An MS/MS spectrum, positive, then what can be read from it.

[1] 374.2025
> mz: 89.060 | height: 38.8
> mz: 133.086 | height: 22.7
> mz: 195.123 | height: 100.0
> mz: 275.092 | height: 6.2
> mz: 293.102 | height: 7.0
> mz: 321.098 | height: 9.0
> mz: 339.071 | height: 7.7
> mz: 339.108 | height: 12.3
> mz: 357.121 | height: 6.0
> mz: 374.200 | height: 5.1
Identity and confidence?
C14H32NO10+; most likely C14H28O10 as [M+NH4]+. No structure assigned. Retention 1.6 min.
Ranked candidates for C14H28O10 [M+NH4]+: OCCOCCOCCOCCOC1OC(CO)C(O)C(O)C1O, p=44%; not listed, p=56%
Peak formulas, by exact mass: 89.060 C4H9O2+; 133.086 C6H13O3+; 195.123 C8H19O5+; 374.200 C14H32NO10+ (precursor)

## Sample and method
Source given for the study: Ocean Environmental Samples
MS platform: Q Exactive
Method: Q Exactive
Study: 220420 EcoHABMBARI0421 EnvMetabOrbi
